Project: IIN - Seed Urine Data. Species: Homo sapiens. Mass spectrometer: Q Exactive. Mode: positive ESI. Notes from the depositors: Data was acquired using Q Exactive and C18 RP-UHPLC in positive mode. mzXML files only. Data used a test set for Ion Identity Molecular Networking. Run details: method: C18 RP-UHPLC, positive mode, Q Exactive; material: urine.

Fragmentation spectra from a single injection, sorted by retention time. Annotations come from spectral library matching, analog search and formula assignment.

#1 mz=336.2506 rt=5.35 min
mass 56.077 | i 2
mass 81.070 | i 4 | label C6H9+
mass 95.086 | i 4 | label C7H11+
mass 119.086 | i 4 | label C9H11+
mass 121.100 | i 4 | label C9H13+
mass 336.251 | i 100 | label precursor
What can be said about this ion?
Composition C18H35NNaO3+; not identified further. This ion alone may not settle the call.

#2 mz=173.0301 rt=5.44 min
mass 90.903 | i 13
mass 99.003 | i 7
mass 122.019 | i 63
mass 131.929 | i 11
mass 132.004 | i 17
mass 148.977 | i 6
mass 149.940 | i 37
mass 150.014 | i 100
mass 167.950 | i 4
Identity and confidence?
Unknown.

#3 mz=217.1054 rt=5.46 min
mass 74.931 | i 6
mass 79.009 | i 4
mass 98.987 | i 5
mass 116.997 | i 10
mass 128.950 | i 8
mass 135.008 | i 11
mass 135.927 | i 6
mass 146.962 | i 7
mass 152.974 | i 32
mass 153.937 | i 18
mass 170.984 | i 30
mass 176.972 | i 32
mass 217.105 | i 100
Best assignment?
Not annotated.

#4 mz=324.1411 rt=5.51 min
mass 81.070 | i 23 | label C6H9+
mass 95.086 | i 7 | label C7H11+
mass 115.039 | i 12 | label C5H7O3+
mass 123.117 | i 64 | label C9H15+
mass 133.050 | i 4 | label C5H9O4+ loss of C9H14NNaO2
mass 155.031 | i 100 | label C5H8NaO4+ loss of C9H15NO2
mass 277.141 | i 74
mass 278.144 | i 8
mass 279.120 | i 4 | label C13H20NaO5+ loss of CH3NO
mass 324.142 | i 31 | label precursor
Identity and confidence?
Ion C14H23NNaO6+, likely [M+Na]+ of C14H23NO6; structure open. Likely class: Fatty Acyls.

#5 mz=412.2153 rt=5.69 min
mass 76.022 | i 6 | label C2H6NS+
mass 91.054 | i 6 | label C7H7+
mass 105.070 | i 14 | label C8H9+
mass 118.032 | i 13 | label C4H8NOS+
mass 119.086 | i 18 | label C9H11+
mass 122.027 | i 100 | label C3H8NO2S+
mass 133.101 | i 6 | label C10H13+
mass 146.027 | i 8 | label C5H8NO2S+
mass 147.081 | i 4 | label C10H11O+
mass 164.038 | i 51 | label C5H10NO3S+
mass 189.164 | i 18 | label C14H21+
mass 345.958 | i 4
Annotation?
Ion C21H34NO5S+, likely [M+H]+ of C21H33NO5S; structure open. Likely class: Carboxylic acids and derivatives.
Structure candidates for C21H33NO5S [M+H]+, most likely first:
  CCCCCCCC=CC=CC=CC(CC(=O)O)SCC(NC(C)=O)C(=O)O (in silico), p=14%
  CCCCCC=CC=CC=CC(CCCC(=O)O)SCC(NC(C)=O)C(=O)O (in silico), p=3%
  something else, p=83%

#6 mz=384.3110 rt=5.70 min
mass 60.081 | i 7 | label C3H10N+
mass 65.059 | i 5
mass 85.028 | i 100 | label C4H5O2+
mass 148.139 | i 7
mass 181.194 | i 7 | label C13H25+
mass 325.237 | i 12 | label C19H33O4+ loss of C3H9N
mass 384.312 | i 60 | label precursor
Best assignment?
acylcarnitine; CAR 15:1; C22H41NO4; [M+H]+.

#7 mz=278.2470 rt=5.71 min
mass 67.055 | i 46 | label C5H7+
mass 79.054 | i 13 | label C6H7+ loss of C12H25NO
mass 80.948 | i 23
mass 81.070 | i 100 | label C6H9+ loss of C12H23NO
mass 93.070 | i 29 | label C7H9+ loss of C11H23NO
mass 95.086 | i 87 | label C7H11+ loss of C11H21NO
mass 107.085 | i 24 | label C8H11+ loss of C10H21NO
mass 109.101 | i 56 | label C8H13+ loss of C10H19NO
mass 119.086 | i 13 | label C9H11+ loss of C9H21NO
mass 121.101 | i 33 | label C9H13+ loss of C9H19NO
mass 123.117 | i 26 | label C9H15+ loss of C9H17NO
mass 131.085 | i 24 | label C10H11+ loss of C8H21NO
mass 133.102 | i 12 | label C10H13+ loss of C8H19NO
mass 135.117 | i 32 | label C10H15+ loss of C8H17NO
mass 137.133 | i 8 | label C10H17+ loss of C8H15NO
mass 145.102 | i 9 | label C11H13+ loss of C7H19NO
mass 149.024 | i 16
mass 149.133 | i 30 | label C11H17+ loss of C7H15NO
mass 159.117 | i 12
mass 161.133 | i 8 | label C12H17+ loss of C6H15NO
mass 163.148 | i 26 | label C12H19+ loss of C6H13NO
mass 173.133 | i 13
mass 177.163 | i 14 | label C13H21+ loss of C5H11NO
mass 187.149 | i 8
mass 204.044 | i 8
mass 243.211 | i 27 | label C18H27+ loss of H2O + NH3
mass 261.221 | i 45 | label C18H29O+ loss of NH3
mass 278.245 | i 9 | label precursor
What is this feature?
Composition C18H32NO+; not identified further.

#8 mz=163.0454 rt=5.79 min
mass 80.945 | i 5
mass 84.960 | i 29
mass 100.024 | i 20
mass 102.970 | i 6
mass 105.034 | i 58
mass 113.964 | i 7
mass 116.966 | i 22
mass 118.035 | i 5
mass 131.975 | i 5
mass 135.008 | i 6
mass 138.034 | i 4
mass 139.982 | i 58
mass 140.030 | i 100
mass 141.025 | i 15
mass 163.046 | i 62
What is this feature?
Unassigned.

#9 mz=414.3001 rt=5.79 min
mass 67.055 | i 9 | label C5H7+
mass 76.040 | i 100 | label C2H6NO2+
mass 81.070 | i 14 | label C6H9+
mass 85.065 | i 14 | label C5H9O+
mass 93.070 | i 11 | label C7H9+
mass 95.086 | i 17 | label C7H11+
mass 105.070 | i 11 | label C8H9+
mass 107.085 | i 10 | label C8H11+
mass 109.101 | i 10 | label C8H13+
mass 119.086 | i 30 | label C9H11+
mass 121.101 | i 20 | label C9H13+
mass 133.101 | i 11 | label C10H13+
mass 135.117 | i 16 | label C10H15+
mass 145.101 | i 14 | label C11H13+
mass 147.117 | i 26 | label C11H15+
mass 149.132 | i 12 | label C11H17+
mass 158.081 | i 21 | label C7H12NO3+ (*C(C)CCC(=O)NCC(=O)O)
mass 159.117 | i 18 | label C12H15+
mass 161.133 | i 22 | label C12H17+
mass 175.148 | i 15 | label C13H19+
mass 177.127 | i 10 | label C12H17O+
mass 185.132 | i 13 | label C14H17+
mass 201.164 | i 19 | label C15H21+
mass 211.148 | i 13 | label C16H19+
mass 215.179 | i 18 | label C16H23+ loss of C10H17NO3
mass 321.257 | i 16 | label C24H33+ loss of C2H7NO3
mass 339.268 | i 23 | label C24H35O+ loss of C2H5NO2
mass 414.302 | i 30 | label precursor
What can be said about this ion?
Level 2: Glycoursodeoxycholic acid | C26H43NO5 | [M+H-2H2O]+ | CC(CCC(=O)NCC(=O)O)C1CCC2C3C(O)CC4CC(O)CCC4(C)C3CCC12C. Belongs to Steroids and steroid derivatives.

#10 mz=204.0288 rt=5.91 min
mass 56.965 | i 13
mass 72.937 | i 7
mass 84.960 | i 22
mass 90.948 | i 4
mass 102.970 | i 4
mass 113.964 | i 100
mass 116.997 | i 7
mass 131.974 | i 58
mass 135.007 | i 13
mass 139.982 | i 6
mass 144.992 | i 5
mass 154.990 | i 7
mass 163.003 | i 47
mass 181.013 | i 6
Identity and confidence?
Not annotated.

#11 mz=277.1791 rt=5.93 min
mass 57.070 | i 46 | label C4H9+
mass 95.085 | i 4 | label C7H11+ loss of C10H14O3
mass 147.044 | i 75 | label C9H7O2+ loss of C8H18O
mass 165.054 | i 100 | label C9H9O3+ loss of C8H16
mass 203.106 | i 20 | label C13H15O2+ loss of C4H10O
mass 213.924 | i 5
mass 221.117 | i 34 | label C13H17O3+ loss of C4H8
mass 259.170 | i 4 | label C17H23O2+ loss of H2O
Which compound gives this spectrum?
Composition C17H25O3+; not identified further. Likely class: Cinnamic acids and derivatives.

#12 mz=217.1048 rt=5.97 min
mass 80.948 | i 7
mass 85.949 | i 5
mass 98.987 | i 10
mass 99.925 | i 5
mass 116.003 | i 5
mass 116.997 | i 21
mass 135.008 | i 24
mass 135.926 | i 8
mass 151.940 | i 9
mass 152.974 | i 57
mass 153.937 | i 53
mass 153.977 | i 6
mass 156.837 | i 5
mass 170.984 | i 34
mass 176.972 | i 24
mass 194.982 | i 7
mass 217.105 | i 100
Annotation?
No annotation.

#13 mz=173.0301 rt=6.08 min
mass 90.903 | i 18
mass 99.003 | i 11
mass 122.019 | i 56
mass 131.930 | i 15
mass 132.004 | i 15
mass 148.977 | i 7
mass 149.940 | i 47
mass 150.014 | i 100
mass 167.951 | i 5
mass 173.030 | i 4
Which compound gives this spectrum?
No confident match or formula.

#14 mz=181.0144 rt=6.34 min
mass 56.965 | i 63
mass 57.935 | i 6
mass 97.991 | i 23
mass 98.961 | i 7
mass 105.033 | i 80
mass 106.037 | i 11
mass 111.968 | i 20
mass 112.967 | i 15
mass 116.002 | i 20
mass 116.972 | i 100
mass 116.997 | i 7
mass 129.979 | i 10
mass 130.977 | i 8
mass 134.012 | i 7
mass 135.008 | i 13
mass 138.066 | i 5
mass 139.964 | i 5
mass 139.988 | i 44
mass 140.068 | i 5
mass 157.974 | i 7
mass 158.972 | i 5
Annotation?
No confident match or formula.

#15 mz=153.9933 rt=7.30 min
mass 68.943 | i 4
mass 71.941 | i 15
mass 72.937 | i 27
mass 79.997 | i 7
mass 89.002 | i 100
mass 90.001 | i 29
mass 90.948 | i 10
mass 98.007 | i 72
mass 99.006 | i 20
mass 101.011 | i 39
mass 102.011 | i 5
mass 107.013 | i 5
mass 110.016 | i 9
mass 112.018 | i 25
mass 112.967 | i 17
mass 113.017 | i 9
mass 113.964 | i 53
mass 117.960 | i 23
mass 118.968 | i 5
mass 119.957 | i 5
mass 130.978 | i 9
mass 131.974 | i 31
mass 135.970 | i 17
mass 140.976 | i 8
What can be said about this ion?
No annotation.

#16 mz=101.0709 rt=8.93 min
mass 59.061 | i 100 | label C2H7N2+ loss of C2H2O
mass 60.045 | i 49 | label C2H6NO+ loss of C2H3N
mass 61.040 | i 10
mass 101.071 | i 5 | label precursor
What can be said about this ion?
Composition C4H9N2O+; not identified further. Likely class: Carboxylic acids and derivatives.

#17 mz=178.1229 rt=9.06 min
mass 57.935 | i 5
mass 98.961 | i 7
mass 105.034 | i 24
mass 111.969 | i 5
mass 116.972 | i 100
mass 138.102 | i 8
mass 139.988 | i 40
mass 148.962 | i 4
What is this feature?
No annotation.

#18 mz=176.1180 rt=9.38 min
mass 93.020 | i 2
mass 94.065 | i 2 | label C6H8N+ loss of C4H6N2
mass 95.060 | i 2 | label C5H7N2+ loss of C5H7N
mass 104.944 | i 2
mass 107.967 | i 2
mass 134.071 | i 10 | label C7H8N3+ loss of C3H6
mass 135.055 | i 2
mass 135.066 | i 3
mass 135.091 | i 7 | label C8H11N2+ loss of C2H3N
mass 136.048 | i 8
mass 136.087 | i 9 | label C7H10N3+ loss of C3H4
mass 136.099 | i 2 | label C8H12N2+•
mass 148.087 | i 11 | label C8H10N3+ loss of C2H4
mass 153.937 | i 3
mass 158.071 | i 4
mass 159.066 | i 3
mass 159.092 | i 4 | label C10H11N2+ loss of NH3
mass 176.118 | i 100 | label precursor
Annotation?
Composition C10H14N3+; not identified further.

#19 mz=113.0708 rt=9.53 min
mass 54.034 | i 13 | label C3H4N+ loss of C2H5NO
mass 59.061 | i 41 | label C2H7N2+ loss of C3H2O
mass 70.065 | i 8 | label C4H8N+ loss of HNCO
mass 71.061 | i 32 | label C3H7N2+ loss of C2H2O
mass 72.081 | i 25
mass 83.060 | i 100 | label C4H7N2+ loss of CH2O
mass 86.071 | i 12
mass 89.002 | i 9
mass 95.060 | i 7 | label C5H7N2+ loss of H2O
mass 96.081 | i 11
mass 98.008 | i 12
mass 113.071 | i 81 | label precursor
Annotation?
Composition C5H9N2O+; not identified further.

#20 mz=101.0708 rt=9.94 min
mass 59.061 | i 100 | label C2H7N2+ loss of C2H2O
mass 60.045 | i 34 | label C2H6NO+ loss of C2H3N
mass 61.040 | i 14
mass 101.071 | i 5 | label precursor
What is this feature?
Composition C4H9N2O+; not identified further. Likely class: Carboxylic acids and derivatives.

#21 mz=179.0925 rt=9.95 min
mass 95.060 | i 19 | label C5H7N2+ loss of C3H4N2O
mass 105.033 | i 16
mass 137.082 | i 100 | label C6H9N4+ loss of C2H2O
mass 179.093 | i 17 | label precursor
What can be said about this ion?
Best ion formula, uncertain: C8H11N4O+.

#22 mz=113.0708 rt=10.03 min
mass 54.034 | i 13 | label C3H4N+ loss of C2H5NO
mass 71.061 | i 10 | label C3H7N2+ loss of C2H2O
mass 83.060 | i 100 | label C4H7N2+ loss of CH2O
mass 113.071 | i 9 | label precursor
What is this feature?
Composition C5H9N2O+; not identified further.
Structure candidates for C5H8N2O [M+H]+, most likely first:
  2H-pyrimidin-1-ylmethanol, OCN1C=CC=NC1, p=21%
  N#CCCN1COC1 (in silico), p=3%
  something else, p=76%
